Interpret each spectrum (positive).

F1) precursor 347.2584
{"peaks": [[79.0544, 26, "C6H7+"], [81.0700, 48, "C6H9+"], [91.0543, 30, "C7H7+"], [93.0700, 41, "C7H9+"], [95.0856, 42, "C7H11+"], [105.0700, 30, "C8H9+"], [107.0492, 30, "C7H7O+"], [107.0855, 22, "C8H11+"], [109.0648, 17, "C7H9O+"], [117.0699, 26, "C9H9+"], [119.0857, 35, "C9H11+"], [121.1012, 18, "C9H13+"], [129.0697, 19, "C10H9+"], [131.0855, 36, "C10H11+"], [133.1012, 26, "C10H13+"], [135.1168, 17, "C10H15+"], [145.1011, 29, "C11H13+"], [191.1435, 20, "C13H19O+"], [217.1592, 22, "C15H21O+"], [311.2364, 21, "C22H31O+"], [329.2476, 100, "C22H33O2+"], [347.2593, 33, "C22H35O3+ (precursor)"]]}
Which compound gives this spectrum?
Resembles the [M+H]+ spectrum of 8-[3-oxo-2-[(E)-pent-2-enyl]cyclopenten-1-yl]octanoic acid (CCC=CCC1=C(CCCCCCCC(=O)O)CCC1=O, m/z 293.2111); the precursor differs by +C4H6. (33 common, 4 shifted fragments) Ion C22H35O3+, neutral C22H34O3. The scaffold is a hypothesis. RT = 9.3 min

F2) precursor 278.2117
{"peaks": [[81.0699, 1, "C6H9+"], [93.0699, 2, "C7H9+"], [95.0854, 2, "C7H11+"], [97.0649, 18, "C6H9O+"], [101.0595, 3, "C5H9O2+"], [109.0649, 2, "C7H9O+"], [109.1014, 1, "C8H13+"], [111.0436, 2, "C6H7O2+"], [115.0754, 19, "C6H11O2+"], [122.0598, 3, "C7H8NO+"], [123.0803, 3, "C8H11O+"], [125.0599, 6, "C7H9O2+"], [140.0707, 10, "C7H10NO2+"], [143.0703, 2], [165.0905, 2, "C10H13O2+"], [169.0859, 2], [234.1271, 1], [237.1094, 2], [237.8117, 1], [260.2013, 4, "C17H26NO+"], [261.1159, 1], [278.2115, 100, "C17H28NO2+ (precursor)"]]}
Annotation?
Ion formula C17H28NO2+; adduct and structure open. RT = 9.3 min

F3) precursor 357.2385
{"peaks": [[85.0649, 4, "C5H9O+"], [86.0966, 100, "C5H12N+"], [123.0417, 3], [132.1020, 55, "C6H14NO2+"], [198.1490, 21, "C11H20NO2+"], [209.0791, 3]]}
Which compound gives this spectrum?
Likely formula C18H32N2O5 ([M+H]+, ion C18H33N2O5+). Likely class: Carboxylic acids and derivatives. RT = 9.3 min

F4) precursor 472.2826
{"peaks": [[81.0700, 9, "C6H9+"], [93.0695, 7, "C7H9+"], [95.0856, 9, "C7H11+"], [105.0700, 10, "C8H9+"], [109.0649, 7, "C7H9O+"], [123.0802, 7, "C8H11O+"], [133.1014, 5, "C10H13+"], [147.1168, 10, "C11H15+"], [157.1012, 15, "C12H13+"], [175.1118, 45, "C12H15O+"], [192.1384, 49, "C12H18NO+"], [200.9522, 8], [210.0850, 6], [210.1038, 27], [211.0885, 89], [228.1151, 57], [386.2701, 9, "C24H36NO3+"], [404.2355, 10, "C23H35NO3P+"], [422.2461, 100, "C23H37NO4P+"], [440.2568, 42, "C23H39NO5P+"], [454.2712, 20, "C24H41NO5P+"], [472.2836, 12, "C24H43NO6P+ (precursor)"]]}
Which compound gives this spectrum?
C24H43NO6P+ fits the precursor and fragments; [M+H]+ of C24H42NO6P. Structure not assigned. RT = 9.4 min

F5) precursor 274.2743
{"peaks": [[81.0701, 4, "C6H9+"], [83.0856, 3, "C6H11+"], [88.0758, 5, "C4H10NO+"], [93.0573, 2], [95.0856, 7, "C7H11+"], [101.0598, 2, "C5H9O2+"], [106.0865, 4, "C4H12NO2+"], [109.1013, 3, "C8H13+"], [111.0805, 3, "C7H11O+"], [113.0597, 5], [193.1225, 4], [211.1333, 2], [212.2374, 3, "C14H30N+"], [221.1174, 2], [226.2529, 4, "C15H32N+"], [230.1908, 3], [238.2533, 3, "C16H32N+"], [239.1280, 5], [256.2637, 26, "C16H34NO+"], [257.1393, 2], [268.2058, 2], [274.2743, 100, "C16H36NO2+ (precursor)"]]}
Identity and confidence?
Ion formula C16H36NO2+; adduct and structure open. RT = 9.4 min.
Possible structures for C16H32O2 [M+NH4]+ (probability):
  Palmitic acid, CCCCCCCCCCCCCCCC(=O)O: 0.27
  something else: 0.73

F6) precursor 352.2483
{"peaks": [[79.0545, 87, "C6H7+"], [81.0701, 74, "C6H9+"], [91.0543, 74, "C7H7+"], [93.0700, 92, "C7H9+"], [95.0857, 60, "C7H11+"], [105.0700, 86, "C8H9+"], [109.0649, 55, "C7H9O+"], [109.1013, 83, "C8H13+"], [119.0856, 100, "C9H11+"], [131.0855, 53, "C10H11+"], [133.1014, 54, "C10H13+"], [137.0598, 88, "C8H9O2+"], [137.0962, 59, "C9H13O+"], [145.1012, 79, "C11H13+"], [147.0806, 89, "C10H11O+"], [147.1169, 70, "C11H15+"], [157.1013, 49, "C12H13+"], [165.0912, 59, "C10H13O2+"], [171.1171, 50, "C13H15+"], [189.1275, 97, "C13H17O+"], [215.1431, 49], [299.2010, 88, "C20H27O2+"]]}
Identity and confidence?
Likely formula C20H30O4 ([M+NH4]+, ion C20H34NO4+). RT = 9.5 min

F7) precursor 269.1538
{"peaks": [[79.0546, 7, "C6H7+"], [81.0702, 7, "C6H9+"], [91.0543, 8, "C7H7+"], [95.0856, 8, "C7H11+"], [111.0442, 9, "C6H7O2+"], [117.0699, 14, "C9H9+"], [123.0418, 8], [129.0699, 18, "C10H9+"], [141.0699, 8, "C11H9+"], [143.0857, 13, "C11H11+"], [153.0700, 9, "C12H9+"], [155.0856, 10, "C12H11+"], [157.1013, 7, "C12H13+"], [167.0857, 27, "C13H11+"], [171.0806, 11, "C12H11O+"], [181.1011, 16, "C14H13+"], [185.0962, 11, "C13H13O+"], [209.1328, 34, "C16H17+"], [213.0911, 26, "C14H13O2+"], [227.1430, 7, "C16H19O+"], [239.2570, 7], [269.1554, 100, "C18H21O2+ (precursor)"]]}
Which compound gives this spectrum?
Ion formula C18H21O2+; adduct and structure open. RT = 9.5 min

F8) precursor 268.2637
{"peaks": [[79.0545, 8, "C6H7+"], [81.0701, 8, "C6H9+"], [82.0655, 4, "C5H8N+"], [83.0856, 6, "C6H11+"], [90.9769, 13], [91.0541, 3, "C7H7+"], [93.0575, 4], [93.0699, 5, "C7H9+"], [95.0855, 10, "C7H11+"], [97.0650, 4, "C6H9O+"], [97.1012, 4, "C7H13+"], [109.1014, 7, "C8H13+"], [121.1010, 4, "C9H13+"], [123.0801, 3, "C8H11O+"], [132.0809, 3], [135.1164, 3, "C10H15+"], [158.9644, 3], [238.2536, 17, "C16H32N+"], [242.1905, 6], [250.2525, 12, "C17H32N+"], [251.2018, 3], [268.2639, 100, "C17H34NO+ (precursor)"]]}
Annotation?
Ion formula C17H34NO+; adduct and structure open. RT = 9.5 min

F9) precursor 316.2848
{"peaks": [[79.0545, 5, "C6H7+"], [81.0699, 13, "C6H9+"], [83.0857, 5, "C6H11+"], [93.0700, 7, "C7H9+"], [95.0495, 4, "C6H7O+"], [95.0857, 11, "C7H11+"], [97.0649, 11, "C6H9O+"], [99.0807, 5, "C6H11O+"], [107.0856, 7, "C8H11+"], [109.0650, 9, "C7H9O+"], [109.1013, 8, "C8H13+"], [111.0441, 12, "C6H7O2+"], [111.0808, 7, "C7H11O+"], [113.0600, 8, "C6H9O2+"], [119.0859, 5, "C9H11+"], [121.1014, 5, "C9H13+"], [123.0803, 10, "C8H11O+"], [123.1171, 6, "C9H15+"], [256.2640, 23, "C16H34NO+"], [280.2632, 23, "C18H34NO+"], [298.2748, 20, "C18H36NO2+"], [316.2856, 100, "C18H38NO3+ (precursor)"]]}
Identity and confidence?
Ion formula C18H38NO3+; adduct and structure open. RT = 9.5 min

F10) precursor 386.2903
{"peaks": [[79.0545, 32, "C6H7+"], [81.0701, 39, "C6H9+"], [91.0543, 18, "C7H7+"], [93.0699, 66, "C7H9+"], [95.0492, 13, "C6H7O+"], [95.0856, 25, "C7H11+"], [97.0648, 17, "C6H9O+"], [105.0700, 14, "C8H9+"], [107.0856, 39, "C8H11+"], [109.0649, 20, "C7H9O+"], [111.0805, 38, "C7H11O+"], [117.0699, 19, "C9H9+"], [119.0856, 18, "C9H11+"], [121.1012, 29, "C9H13+"], [137.0598, 35, "C8H9O2+"], [139.0755, 100, "C8H11O2+"], [149.1324, 13, "C11H17+"], [157.0860, 24, "C8H13O3+"], [161.0963, 20, "C11H13O+"], [163.1483, 31, "C12H19+"], [195.1746, 23, "C13H23O+"], [301.2164, 37, "C20H29O2+"]]}
What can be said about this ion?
Ion formula C21H40NO5+; adduct and structure open. Likely class: Fatty Acyls. RT = 9.6 min

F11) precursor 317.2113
{"peaks": [[79.0545, 18, "C6H7+"], [81.0701, 24, "C6H9+"], [91.0543, 31, "C7H7+"], [93.0699, 18, "C7H9+"], [95.0855, 19, "C7H11+"], [99.0804, 54, "C6H11O+"], [105.0699, 24, "C8H9+"], [117.0698, 40, "C9H9+"], [119.0855, 25, "C9H11+"], [129.0698, 20, "C10H9+"], [131.0856, 21, "C10H11+"], [143.0856, 21, "C11H11+"], [151.1118, 100, "C10H15O+"], [155.0854, 15, "C12H11+"], [157.1011, 16, "C12H13+"], [177.1274, 21, "C12H17O+"], [183.1169, 18, "C14H15+"], [185.0962, 15, "C13H13O+"], [201.1273, 27, "C14H17O+"], [251.1644, 50, "C15H23O3+"], [299.2008, 17, "C20H27O2+"], [317.2112, 33, "C20H29O3+ (precursor)"]]}
What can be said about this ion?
Ion formula C20H29O3+; adduct and structure open. RT = 9.6 min

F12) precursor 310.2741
{"peaks": [[79.0545, 14, "C6H7+"], [80.0497, 10, "C5H6N+"], [81.0701, 100, "C6H9+"], [83.0857, 9, "C6H11+"], [86.0602, 53, "C4H8NO+"], [93.0700, 16, "C7H9+"], [95.0856, 50, "C7H11+"], [105.0700, 13, "C8H9+"], [107.0856, 15, "C8H11+"], [109.1013, 23, "C8H13+"], [119.0856, 11, "C9H11+"], [121.1012, 13, "C9H13+"], [123.1169, 15, "C9H15+"], [131.0856, 13, "C10H11+"], [133.1012, 11, "C10H13+"], [135.1168, 13, "C10H15+"], [145.1012, 14, "C11H13+"], [159.1169, 10, "C12H15+"], [179.1795, 15, "C13H23+"], [257.2266, 9, "C19H29+"], [274.2529, 13, "C19H32N+"], [292.2636, 59, "C19H34NO+"]]}
What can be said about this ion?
Ion formula C19H36NO2+; adduct and structure open. RT = 9.6 min

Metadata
Study organism: Coral
Mass spectrometer: Q Exactive
Project: Coral Organelles
Repository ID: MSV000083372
